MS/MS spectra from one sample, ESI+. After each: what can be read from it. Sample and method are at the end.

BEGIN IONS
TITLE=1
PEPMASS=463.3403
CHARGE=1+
181.0481 100 C9H9O4+
69.0693 52 C5H9+
139.0389 49 C7H7O3+
153.0533 31 C8H9O3+
95.0856 31 C7H11+
83.0856 28 C6H11+
97.1001 21 C7H13+
183.0636 19 C9H11O4+
123.1132 18
427.3128 15
END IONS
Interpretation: Ion formula probably C28H47O5+. (p = 0.88). tR 24.2 min.

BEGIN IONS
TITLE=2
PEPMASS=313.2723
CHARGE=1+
57.0699 100 C4H9+
313.2735 77 C19H37O3+ (precursor)
57.0339 67 C3H5O+
71.0853 52 C5H11+
85.1008 29 C6H13+
95.0846 22 C7H11+
69.0692 19 C5H9+
81.0711 18
109.1012 15 C8H13+
83.0854 14 C6H11+
END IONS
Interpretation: Ion formula C19H37O3+; adduct and structure open. (p = 1.00). tR 24.1 min.

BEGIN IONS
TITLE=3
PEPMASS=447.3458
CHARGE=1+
151.0747 100 C9H11O2+
152.0784 14
191.1055 10 C12H15O2+
429.3358 7 C28H45O3+
175.1081 6
447.3472 4 C28H47O4+ (precursor)
177.0896 3
END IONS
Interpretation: Ion formula C28H47O4+; adduct and structure open. (p = 1.00). tR 21.9 min.

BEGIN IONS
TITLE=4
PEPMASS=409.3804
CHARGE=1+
95.0850 100 C7H11+
137.1309 85
81.0699 52 C6H9+
109.1004 30 C8H13+
409.3838 30 C30H49+ (precursor)
121.1001 28 C9H13+
83.0850 17 C6H11+
149.1307 17
138.1346 17
107.0837 15
END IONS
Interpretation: Ion formula C30H49+; adduct and structure open. (p = 1.00). tR 19.5 min.

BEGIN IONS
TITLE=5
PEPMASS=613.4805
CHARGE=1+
613.4825 100 C39H65O5+ (precursor)
109.1013 30 C8H13+
81.0698 28 C6H9+
95.0853 22 C7H11+
133.1003 18 C10H13+
119.0841 17
121.1016 17 C9H13+
123.1167 16 C9H15+
187.1473 12 C14H19+
105.0698 12 C8H9+
END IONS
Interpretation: Ion formula C39H65O5+; adduct and structure open. (p = 1.00). tR 24.1 min.

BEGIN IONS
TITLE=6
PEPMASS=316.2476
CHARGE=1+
116.0707 100 C5H10NO2+
134.0817 36 C5H12NO3+
106.0857 19 C4H12NO2+
88.0777 6
45.0341 5 C2H5O+
72.0448 5 C3H6NO+
70.0650 5 C4H8N+
117.0740 5
89.9893 4
116.1077 3
END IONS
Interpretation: Ion formula C17H34NO4+; adduct and structure open. (p = 1.00). tR 18.9 min.

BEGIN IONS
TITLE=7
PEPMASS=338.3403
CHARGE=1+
57.0700 100 C4H9+
71.0849 67 C5H11+
55.0546 67 C4H7+
69.0695 64 C5H9+
338.3401 54 C22H44NO+ (precursor)
111.1169 53 C8H15+
95.0855 45 C7H11+
100.0749 39 C5H10NO+
83.0861 37 C6H11+
97.1013 33 C7H13+
END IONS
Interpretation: C22H43NO, [M+H]+: FA 22:1 amide or an isomer (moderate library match). The chain is known only by its carbons and double bonds. tR 24.2 min.

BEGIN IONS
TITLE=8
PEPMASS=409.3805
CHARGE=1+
95.0845 100 C7H11+
137.1315 56 C10H17+
135.1183 39
121.1003 27 C9H13+
81.0693 26 C6H9+
409.3822 22 C30H49+ (precursor)
69.0700 19 C5H9+
133.1014 18 C10H13+
109.0990 15
149.1313 15 C11H17+
END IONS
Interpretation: Ion formula C30H49+; adduct and structure open. (p = 1.00). tR 20.2 min.

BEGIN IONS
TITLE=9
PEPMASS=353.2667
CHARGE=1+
261.2205 100 C18H29O+
95.0855 73 C7H11+
81.0697 54 C6H9+
67.0544 52 C5H7+
79.0524 40
109.1007 35 C8H13+
149.1315 33 C11H17+
262.2230 27
135.1150 25
123.1155 23
END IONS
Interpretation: Likely formula C21H36O4 ([M+H]+, ion C21H37O4+). (p = 0.94). tR 17.8 min.

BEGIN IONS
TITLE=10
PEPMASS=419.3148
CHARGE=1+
149.0220 100 C8H5O3+
71.0856 15 C5H11+
123.1069 14
120.9713 12
153.0801 12
164.9996 11
281.1873 10
150.0224 10
417.3834 10
57.0726 9
END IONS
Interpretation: Ion formula C26H43O4+; adduct and structure open. Likely class: Benzene and substituted derivatives. (p = 0.98). tR 24.2 min.
Candidates for C26H42O4 [M+H]+, with the chance of each: Diisononyl phthalate, CC(C)CCCCCCOC(=O)c1ccccc1C(=O)OCCCCCCC(C)C, p=26%; Dinonyl phthalate, CCCCCCCCCOC(=O)c1ccccc1C(=O)OCCCCCCCCC, p=3%; Octyl decyl phthalate, CCCCCCCCCCOC(=O)c1ccccc1C(=O)OCCCCCCCC, p=3%; none of these, p=68%

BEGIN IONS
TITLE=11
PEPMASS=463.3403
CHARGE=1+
167.0695 100 C9H11O3+
81.0703 24 C6H9+
95.0846 21 C7H11+
445.3358 20
83.0857 16 C6H11+
141.0545 12 C7H9O3+
139.0719 12
69.0840 11
189.0894 11 C12H13O2+
427.3287 10
END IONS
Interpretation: Ion formula C28H47O5+; adduct and structure open. (p = 0.98). tR 20.0 min.

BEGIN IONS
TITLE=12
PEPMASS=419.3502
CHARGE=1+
137.0593 100 C8H9O2+
177.0910 56 C11H13O2+
163.0755 17 C10H11O2+
191.1066 17 C12H15O2+
138.0628 10
178.0962 8
71.0855 7 C5H11+
149.0229 6
57.0691 5 C4H9+
149.0963 5 C10H13O+
END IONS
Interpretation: Ion formula C27H47O3+; adduct and structure open. Likely class: Prenol lipids. (p = 1.00). tR 25.7 min.

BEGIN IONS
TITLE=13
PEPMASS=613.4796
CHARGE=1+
613.4835 100 C39H65O5+ (precursor)
81.0698 19 C6H9+
95.0859 18 C7H11+
119.0856 17 C9H11+
121.1005 16 C9H13+
107.0856 16 C8H11+
133.1017 15 C10H13+
135.1172 14 C10H15+
109.1001 13 C8H13+
93.0690 12 C7H9+
END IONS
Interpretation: Likely formula C39H64O5 ([M+H]+, ion C39H65O5+). (p = 0.92). tR 22.9 min.

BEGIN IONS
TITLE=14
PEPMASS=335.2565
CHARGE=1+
67.0546 100 C5H7+
95.0853 94 C7H11+
109.1008 65 C8H13+
91.0537 52 C7H7+
121.0997 46
81.0701 32 C6H9+
93.0695 31 C7H9+
57.0332 29
55.0553 23
131.0848 20 C10H11+
END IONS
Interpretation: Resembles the [M+H]+ spectrum of FA 18:3 methyl ester (m/z 293.2475); the precursor differs by +C2H2O. Likely C21H34O3, observed as [M+H]+. The formula is firmer than the structure. tR 23.4 min.

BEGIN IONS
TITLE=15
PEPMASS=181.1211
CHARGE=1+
111.0442 100 C6H7O2+
57.0696 54 C4H9+
55.0533 42 C4H7+
125.0587 39 C7H9O2+
91.0544 32 C7H7+
81.0696 23 C6H9+
93.0694 21 C7H9+
112.0484 16
93.9706 15
79.0541 15 C6H7+
END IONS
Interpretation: Likely formula C11H16O2 ([M+H]+, ion C11H17O2+). (p = 1.00). tR 16.7 min.
Candidates for C11H16O2 [M+H]+, with the chance of each: 2-tert-Butyl-4-methoxyphenol, COc1ccc(O)c(C(C)(C)C)c1, p=22%; Olivetol, CCCCCc1cc(O)cc(O)c1, p=4%; none of these, p=74%

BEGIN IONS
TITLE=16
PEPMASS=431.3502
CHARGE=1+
151.0746 100 C9H11O2+
177.0905 31 C11H13O2+
191.1066 24 C12H15O2+
205.1218 19 C13H17O2+
167.0706 16 C9H11O3+
431.3512 11 C28H47O3+ (precursor)
152.0786 11
135.0791 9 C9H11O+
189.0894 7 C12H13O2+
81.0694 7 C6H9+
END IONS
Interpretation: Ion formula C28H47O3+; adduct and structure open. (p = 1.00). tR 24.4 min.

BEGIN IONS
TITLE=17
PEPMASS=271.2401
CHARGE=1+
95.0851 100 C7H11+
137.1312 77 C10H17+
81.0693 71 C6H9+
91.0539 67 C7H7+
105.0699 62 C8H9+
93.0692 59 C7H9+
163.1478 58 C12H19+
109.1001 50 C8H13+
271.2416 44 C20H31+ (precursor)
57.0699 43 C4H9+
END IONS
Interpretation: Ion formula C20H31+; adduct and structure open. (p = 1.00). tR 25.1 min.

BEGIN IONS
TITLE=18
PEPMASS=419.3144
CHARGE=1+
149.0233 100 C8H5O3+
71.0862 38 C5H11+
127.1464 26
85.1020 13 C6H13+
57.0759 10
81.0776 9
225.0695 9
121.1042 8
126.9585 8
150.0286 8
END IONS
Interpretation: Ion formula C26H43O4+; adduct and structure open. (p = 1.00). tR 23.8 min.
Candidates for C26H42O4 [M+H]+, with the chance of each: Diisononyl phthalate, CC(C)CCCCCCOC(=O)c1ccccc1C(=O)OCCCCCCC(C)C, p=8%; Octyl decyl phthalate, CCCCCCCCCCOC(=O)c1ccccc1C(=O)OCCCCCCCC, p=4%; none of these, p=88%

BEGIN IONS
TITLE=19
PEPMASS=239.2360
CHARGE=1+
57.0695 100 C4H9+
71.0846 41 C5H11+
55.0546 26 C4H7+
95.0846 23 C7H11+
67.0557 20
85.1018 20 C6H13+
81.0706 12 C6H9+
69.0698 12 C5H9+
71.0972 11
210.1431 10
END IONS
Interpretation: Ion formula C16H31O+; adduct and structure open. (p = 1.00). tR 25.4 min.

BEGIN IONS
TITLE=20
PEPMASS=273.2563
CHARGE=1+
95.0861 100 C7H11+
163.1476 85 C12H19+
109.1011 84 C8H13+
149.1317 72 C11H17+
81.0699 71 C6H9+
107.0870 49
83.0855 47 C6H11+
123.1161 39 C9H15+
69.0706 37 C5H9+
135.1160 35 C10H15+
END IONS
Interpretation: Ion formula C20H33+; adduct and structure open. (p = 1.00). tR 25.0 min.

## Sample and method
Organism or sample type: Nepenthes x ventrata
Instrument: Bruker Daltonics maXis series
Time: 72 h
Treatment: untreated (no prey)
Method: concentrated injection, positive mode
Extract: polar (methanol buffer)
Material: leaf blade
Project: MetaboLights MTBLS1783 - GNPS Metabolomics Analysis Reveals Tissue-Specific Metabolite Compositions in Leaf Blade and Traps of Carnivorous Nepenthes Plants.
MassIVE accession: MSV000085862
